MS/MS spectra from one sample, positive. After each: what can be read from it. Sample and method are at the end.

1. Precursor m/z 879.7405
117.9023;5|281.7540;6|575.5020;23|597.4857;44 "C37H66NaO4+"|599.5010;9 "C37H68NaO4+"|603.5336;14|623.4996;7 "C39H68NaO4+"|625.5152;21 "C39H70NaO4+"|761.8726;6|879.7391;1000 "C55H100NaO6+ precursor"
C55H100NaO6+; most likely C55H100O6 as [M+Na]+. No structure assigned. Likely class: Glycerolipids. It comes off at 12.0 min. CE 21.

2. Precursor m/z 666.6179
86.9979;22|102.1277;624|129.0464;22|135.1163;29|147.1169;32|156.8115;21|161.1325;33|203.0857;103|215.1797;21|310.3116;23|357.2278;21|369.3514;1000 "C27H45+"|370.3547;24|412.2169;22|553.3327;27|565.5660;57|597.4855;23|610.3985;30|666.6273;52
Composition C45H80NO2+; not identified further. Likely class: Steroids and steroid derivatives. It comes off at 11.9 min. CE 21.

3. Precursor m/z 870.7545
96.9217;39|105.9473;40|115.0834;38|123.1389;42|184.0731;42|209.2016;55|313.2752;46|432.1660;39|485.8114;45|523.4711;39 "C33H63O4+"|549.4875;265 "C35H65O4+"|571.4719;102 "C37H63O4+"|597.4875;91 "C39H65O4+"|601.5192;45 "C39H69O4+"|625.5195;50 "C41H69O4+"|666.4446;38|870.7552;1000 "C55H100NO6+ precursor"
[M+NH4]+ of TG 52:5, C55H96O6 (rule-based lipid annotation). Only the total of carbons and double bonds is known. It comes off at 11.5 min. CE 21.

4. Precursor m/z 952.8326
102.1274;30|135.1171;45 "C10H15+"|173.1336;30|241.8149;29|339.2878;36|577.5206;48 "C37H69O4+"|603.5325;43|605.5511;144 "C39H73O4+"|629.5508;34 "C41H73O4+"|631.5654;86 "C41H75O4+"|651.5323;129|653.5492;114 "C43H73O4+"|679.5662;40 "C45H75O4+"|793.1718;32|935.8028;39|952.8328;1000 "C61H110NO6+ precursor"
Composition C61H110NO6+; not identified further. Likely class: Glycerolipids. It comes off at 12.4 min. CE 21.

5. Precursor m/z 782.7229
102.1275;162|107.0290;72|137.0503;71|146.0636;70|184.0737;84 "C9H12O4+•"|241.7445;97|300.1050;82|344.8856;76|509.4569;625 "C32H61O4+"|523.4700;484|537.4878;511 "C34H65O4+"|599.4998;130|770.5263;84|782.7224;1000 "C48H96NO6+ precursor"
Composition C48H96NO6+; not identified further. Likely class: Glycerolipids. It comes off at 11.5 min. CE 21.

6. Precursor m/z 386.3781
57.9398;39|106.9857;38|161.1324;39|252.0226;43|369.3513;1000 "C27H45+ (loss of NH3)"|369.3800;64|386.3783;368 "C27H48N+ precursor"
Composition C27H48N+; not identified further. Likely class: Steroids and steroid derivatives. It comes off at 12.3 min. CE 21.

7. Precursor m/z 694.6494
102.1277;187|135.1167;31|147.1167;45 "C11H15+"|149.1327;22|161.1322;28|175.1484;35|189.1631;23|203.1797;27|243.2103;26|259.2422;27|369.3515;1000 "C27H45+"|370.3551;25|694.6453;47 "C47H84NO2+ precursor"
Composition C47H84NO2+; not identified further. Likely class: Steroids and steroid derivatives. It comes off at 12.4 min. CE 21.

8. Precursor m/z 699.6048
331.2608;102 "C20H36NaO2+"|369.3506;8 "C27H45+"|699.6045;1000 "C47H80NaO2+ precursor"
Lipid CE 20:2 (C47H80O2, [M+Na]+); chains and positions are not fixed. It comes off at 12.4 min. CE 21.

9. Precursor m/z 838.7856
95.0856;48 "C7H11+"|109.1011;40 "C8H13+"|158.9641;79|239.2371;32|261.1763;31|400.0994;30|430.9150;62|458.4706;30|537.4879;229 "C34H65O4+"|551.5035;349 "C35H67O4+"|565.5188;818 "C36H69O4+"|579.5340;178 "C37H71O4+"|593.5526;47|751.9889;31|838.7869;1000 "C52H104NO6+ precursor"
Lipid: TG 49:0 (C52H100O6, [M+NH4]+). Only the total of carbons and double bonds is known. It comes off at 12.4 min. CE 21.

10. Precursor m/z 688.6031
102.1282;97 "C6H16N+"|157.1399;78|244.0583;96|284.3559;77|369.3514;1000 "C27H45+"|494.4590;83|532.2028;90
cholesteryl ester; CE 20:5; C47H74O2; [M+NH4]+. The chain is known only by its carbons and double bonds. It comes off at 11.5 min. CE 21.

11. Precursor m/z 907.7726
603.5341;34 "C39H71O4+"|625.5163;59 "C39H70NaO4+"|650.5240;6|907.7714;1000 "C57H104NaO6+ precursor"
Tentative composition C57H104NaO6+. It comes off at 12.4 min. CE 21.

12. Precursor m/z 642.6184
97.0250;74|102.1276;97 "C6H16N+"|369.3510;1000 "C27H45+"|566.7449;66|607.5641;81
CE 16:0, C43H76O2, [M+NH4]+; cholesteryl ester by its class-specific fragments. It comes off at 12.2 min. CE 21.

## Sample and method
Source: Homo sapiens; human cytomegalovirus
Instrument: Thermo Orbitrap Exploris 240
This injection: method: positive mode, reversed phase C18; material: cultured primary fibroblast cells; time: 72 hours post infection; treatment: HCMV infection with vehicle (water); strain: primary human foreskin fibroblasts (HFF); chromatography: Reversed phase; Phenomenex Kinetex C18 (100 x 2.1mm,2.6um)
Data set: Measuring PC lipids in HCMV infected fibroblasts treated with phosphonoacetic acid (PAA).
